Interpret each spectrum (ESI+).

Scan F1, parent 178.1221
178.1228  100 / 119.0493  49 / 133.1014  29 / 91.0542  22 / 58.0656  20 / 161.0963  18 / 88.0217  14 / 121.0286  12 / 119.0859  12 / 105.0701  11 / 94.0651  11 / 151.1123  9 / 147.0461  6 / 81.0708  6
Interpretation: Composition C11H16NO+; not identified further. Elutes at 2.5 min.
Annotated peaks: 58.0656: C3H8N+ (loss of C8H8O) | 81.0708: C6H9+ (loss of C5H7NO) | 91.0542: C7H7+ (loss of C4H9NO) | 94.0651: C6H8N+ (loss of C5H8O) | 105.0701: C8H9+ (loss of C3H7NO) | 119.0493: C8H7O+ (loss of C3H9N) | 119.0859: C9H11+ (loss of C2H5NO) | 133.1014: C10H13+ (loss of CH3NO) | 151.1123: C10H15O+ (loss of HCN) | 161.0963: C11H13O+ (loss of NH3) | 178.1228: precursor
Possible structures for C11H16NO [M]+ (probability): 0.16 (2-formylphenyl)methyl-trimethylazanium, C[N+](C)(C)Cc1ccccc1C=O | 0.09 trimethyl(phenacyl)azanium, C[N+](C)(C)CC(=O)c1ccccc1 | 0.06 (3-formylphenyl)methyl-trimethylazanium, C[N+](C)(C)Cc1cccc(C=O)c1 | 0.69 not listed

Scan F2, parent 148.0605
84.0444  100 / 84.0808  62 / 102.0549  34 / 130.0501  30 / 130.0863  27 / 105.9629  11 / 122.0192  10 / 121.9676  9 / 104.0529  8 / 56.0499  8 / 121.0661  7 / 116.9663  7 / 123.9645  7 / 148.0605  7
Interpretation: [M+H]+ of C5H9NO4: glutamic acid, NC(CCC(=O)O)C(=O)O. Likely class: Carboxylic acids and derivatives. Elutes at 1.8 min.
Annotated peaks: 56.0499: C3H6N+ (loss of C2H4O4) | 84.0444: C4H6NO+ (loss of CH2O2 + H2O) | 102.0549: C4H8NO2+ (loss of CH2O2) | 130.0501: C5H8NO3+ (loss of H2O) | 148.0605: precursor
Possible structures for C5H9NO4 [M+H]+ (probability): 0.95 glutamic acid, NC(CCC(=O)O)C(=O)O | 0.05 not listed

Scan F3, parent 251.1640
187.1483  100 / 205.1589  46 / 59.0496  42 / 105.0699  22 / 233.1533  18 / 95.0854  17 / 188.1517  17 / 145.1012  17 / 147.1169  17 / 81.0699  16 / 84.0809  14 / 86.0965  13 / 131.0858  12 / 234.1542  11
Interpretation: Best formula C15H22O3 as [M+H]+; not identified further. Elutes at 2.5 min.
Annotated peaks: 59.0496: C3H7O+ (loss of C12H16O2) | 81.0699: C6H9+ (loss of C9H14O3) | 95.0854: C7H11+ (loss of C8H12O3) | 105.0699: C8H9+ (loss of C7H14O3) | 131.0858: C10H11+ (loss of C5H12O3) | 145.1012: C11H13+ (loss of C4H10O3) | 147.1169: C11H15+ (loss of C4H8O3) | 187.1483: C14H19+ (loss of CH2O2 + H2O) | 205.1589: C14H21O+ (loss of CH2O2) | 233.1533: C15H21O2+ (loss of H2O)

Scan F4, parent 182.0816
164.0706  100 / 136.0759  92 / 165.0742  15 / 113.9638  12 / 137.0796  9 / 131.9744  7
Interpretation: Likely formula C9H11NO3 ([M+H]+, ion C9H12NO3+). Elutes at 2.4 min.
Annotated peaks: 136.0759: C8H10NO+ (loss of CH2O2) | 164.0706: C9H10NO2+ (loss of H2O)

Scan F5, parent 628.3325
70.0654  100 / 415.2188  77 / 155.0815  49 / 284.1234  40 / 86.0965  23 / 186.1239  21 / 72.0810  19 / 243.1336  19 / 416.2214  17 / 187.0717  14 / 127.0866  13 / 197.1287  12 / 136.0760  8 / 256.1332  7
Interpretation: Likely formula C27H45N7O10 ([M+H]+, ion C27H46N7O10+). Likely class: Carboxylic acids and derivatives. Elutes at 2.3 min.
Annotated peaks: 70.0654: C4H8N+ | 72.0810: C4H10N+ | 86.0965: C5H12N+ | 127.0866: C6H11N2O+ | 136.0760: C8H10NO+ | 155.0815: C7H11N2O2+ | 186.1239: C8H16N3O2+ | 197.1287: C10H17N2O2+ | 243.1336: C11H19N2O4+ | 256.1332: C16H18NO2+ | 284.1234: C12H18N3O5+ | 415.2188: C18H31N4O7+

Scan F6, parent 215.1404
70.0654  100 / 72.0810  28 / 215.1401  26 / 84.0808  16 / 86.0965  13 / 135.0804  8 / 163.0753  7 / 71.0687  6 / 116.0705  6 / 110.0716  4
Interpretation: Formula C10H18N2O3, ion [M+H]+. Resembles H-Pro-Val-OH (C(C)(C)C(NC(=O)C1CCCN1)C(=O)O) but not peak for peak; possibly an isomer. Belongs to Carboxylic acids and derivatives. Elutes at 2.1 min.
Annotated peaks: 70.0654: C4H8N+ (loss of C6H11NO3) | 72.0810: C4H10N+ (loss of C6H9NO3) | 84.0808: C5H10N+ (loss of C5H9NO3) | 86.0965: C5H12N+ (loss of C5H7NO3) | 116.0705: C5H10NO2+ (loss of C5H9NO) | 135.0804: C9H11O+ (loss of CH8N2O2) | 215.1401: precursor

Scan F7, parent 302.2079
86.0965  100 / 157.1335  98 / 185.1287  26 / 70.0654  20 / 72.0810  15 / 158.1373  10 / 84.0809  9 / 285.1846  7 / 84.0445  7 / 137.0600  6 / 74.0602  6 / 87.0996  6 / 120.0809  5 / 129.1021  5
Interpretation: Likely formula C14H27N3O4 ([M+H]+, ion C14H28N3O4+). Elutes at 1.7 min.
Annotated peaks: 70.0654: C4H8N+ | 72.0810: C4H10N+ | 74.0602: C3H8NO+ | 84.0445: C4H6NO+ | 84.0809: C5H10N+ | 86.0965: C5H12N+ | 120.0809: C8H10N+ (loss of C6H18N2O4) | 129.1021: C6H13N2O+ (loss of C8H15NO3) | 137.0600: C8H9O2+ (loss of C6H19N3O2) | 157.1335: C8H17N2O+ (loss of C6H11NO3) | 185.1287: C9H17N2O2+ (loss of C5H11NO2)
Possible structures for C14H27N3O4 [M+H]+ (probability): 0.11 Ala-Ile-Val, CCC(C)C(NC(=O)C(C)N)C(=O)NC(C(=O)O)C(C)C | 0.05 Ala-Leu-Val, CC(C)CC(NC(=O)C(C)N)C(=O)NC(C(=O)O)C(C)C | 0.84 not listed

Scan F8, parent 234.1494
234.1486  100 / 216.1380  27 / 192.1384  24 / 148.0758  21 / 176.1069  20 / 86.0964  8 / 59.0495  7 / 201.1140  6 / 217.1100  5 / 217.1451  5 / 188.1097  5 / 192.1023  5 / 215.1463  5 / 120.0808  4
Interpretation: Composition C14H20NO2+; not identified further. Elutes at 2.3 min.
Annotated peaks: 59.0495: C3H7O+ (loss of C11H13NO) | 86.0964: C5H12N+ (loss of C9H8O2) | 120.0808: C8H10N+ (loss of C6H10O2) | 148.0758: C9H10NO+ (loss of C5H10O) | 176.1069: C11H14NO+ (loss of C3H6O) | 192.1023: C11H14NO2+ (loss of C3H6) | 192.1384: C12H18NO+ (loss of C2H2O) | 201.1140: C13H15NO+• | 216.1380: C14H18NO+ (loss of H2O) | 217.1451: C14H19NO+• | 234.1486: precursor

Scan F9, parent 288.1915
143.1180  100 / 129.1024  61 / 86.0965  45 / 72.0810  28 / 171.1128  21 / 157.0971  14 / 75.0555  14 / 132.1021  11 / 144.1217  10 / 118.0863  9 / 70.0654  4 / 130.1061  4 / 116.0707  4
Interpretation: Likely formula C13H25N3O4 ([M+H]+, ion C13H26N3O4+). Elutes at 1.7 min.
Annotated peaks: 70.0654: C4H8N+ | 72.0810: C4H10N+ | 75.0555: C2H7N2O+ | 86.0965: C5H12N+ | 116.0707: C5H10NO2+ (loss of C8H16N2O2) | 118.0863: C5H12NO2+ (loss of C8H14N2O2) | 129.1024: C6H13N2O+ (loss of C7H13NO3) | 132.1021: C6H14NO2+ (loss of C7H12N2O2) | 143.1180: C7H15N2O+ (loss of C6H11NO3) | 157.0971: C7H13N2O2+ (loss of C6H13NO2) | 171.1128: C8H15N2O2+ (loss of C5H11NO2)
Possible structures for C13H25N3O4 [M+H]+ (probability): 0.23 Gly-Ile-Val, CCC(C)C(NC(=O)CN)C(=O)NC(C(=O)O)C(C)C | 0.07 Gly-Leu-Val, CC(C)CC(NC(=O)CN)C(=O)NC(C(=O)O)C(C)C | 0.70 not listed

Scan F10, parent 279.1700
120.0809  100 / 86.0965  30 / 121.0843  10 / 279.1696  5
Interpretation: H-Phe-Leu-OH, C15H22N2O3, [M+H]+, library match (level 2). SMILES CC(C)CC(NC(=O)C(N)Cc1ccccc1)C(=O)O Alternative with the same formula: Phenylalanylisoleucine (CCC(C)C(NC(=O)C(N)Cc1ccccc1)C(=O)O). (Organic acids and derivatives / Carboxylic acids and derivatives). Elutes at 2.3 min.
Annotated peaks: 86.0965: C5H12N+ (loss of C10H11NO3) | 120.0809: C8H10N+ (loss of C7H13NO3) | 279.1696: precursor

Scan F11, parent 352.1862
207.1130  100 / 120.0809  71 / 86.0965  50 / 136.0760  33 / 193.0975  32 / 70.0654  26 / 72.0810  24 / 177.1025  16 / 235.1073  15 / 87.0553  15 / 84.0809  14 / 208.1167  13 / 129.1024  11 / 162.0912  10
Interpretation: Likely formula C17H25N3O5 ([M+H]+, ion C17H26N3O5+). Elutes at 2.0 min.
Annotated peaks: 70.0654: C4H8N+ | 72.0810: C4H10N+ | 84.0809: C5H10N+ | 86.0965: C5H12N+ | 87.0553: C3H7N2O+ | 120.0809: C8H10N+ | 129.1024: C6H13N2O+ | 136.0760: C8H10NO+ | 162.0912: C10H12NO+ (loss of C7H14N2O4) | 177.1025: C10H13N2O+ (loss of C7H13NO4) | 193.0975: C10H13N2O2+ (loss of C7H13NO3) | 207.1130: C11H15N2O2+ (loss of C6H11NO3) | 235.1073: C12H15N2O3+ (loss of C5H11NO2)

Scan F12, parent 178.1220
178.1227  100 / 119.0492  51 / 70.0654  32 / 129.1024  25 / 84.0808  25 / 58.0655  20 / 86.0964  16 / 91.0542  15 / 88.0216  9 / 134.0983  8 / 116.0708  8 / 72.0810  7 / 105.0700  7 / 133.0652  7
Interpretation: Composition C11H16NO+; not identified further. Likely class: Benzene and substituted derivatives. Elutes at 1.8 min.
Annotated peaks: 58.0655: C3H8N+ (loss of C8H8O) | 70.0654: C4H8N+ (loss of C7H8O) | 72.0810: C4H10N+ (loss of C7H6O) | 84.0808: C5H10N+ (loss of C6H6O) | 86.0964: C5H12N+ (loss of C6H4O) | 91.0542: C7H7+ (loss of C4H9NO) | 105.0700: C8H9+ (loss of C3H7NO) | 119.0492: C8H7O+ (loss of C3H9N) | 133.0652: C9H9O+ (loss of C2H7N) | 178.1227: precursor
Possible structures for C11H16NO [M]+ (probability): 0.28 (2-formylphenyl)methyl-trimethylazanium, C[N+](C)(C)Cc1ccccc1C=O | 0.22 (3-formylphenyl)methyl-trimethylazanium, C[N+](C)(C)Cc1cccc(C=O)c1 | 0.10 trimethyl(phenacyl)azanium, C[N+](C)(C)CC(=O)c1ccccc1 | 0.40 not listed

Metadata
Sample origin: Mus musculus
Mass spectrometer: Q-Exactive
Study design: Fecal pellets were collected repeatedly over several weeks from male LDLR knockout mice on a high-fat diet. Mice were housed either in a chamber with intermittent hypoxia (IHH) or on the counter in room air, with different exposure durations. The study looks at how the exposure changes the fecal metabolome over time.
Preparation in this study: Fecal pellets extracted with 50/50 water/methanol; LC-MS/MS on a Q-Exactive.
Genotype: LDLR knockout
Material: feces
Setting: On counter
Dose: 8 weeks
Treatment: room air control
Cage: 4
Time: collection 11
Latitude and longitude as deposited: 32.84 N, 117.26 W
Extract: 50/50 water/methanol
Medium: high-fat diet
Data set: Mouse Fecal Metabolites
Keywords: Mouse, Fecal, Feces
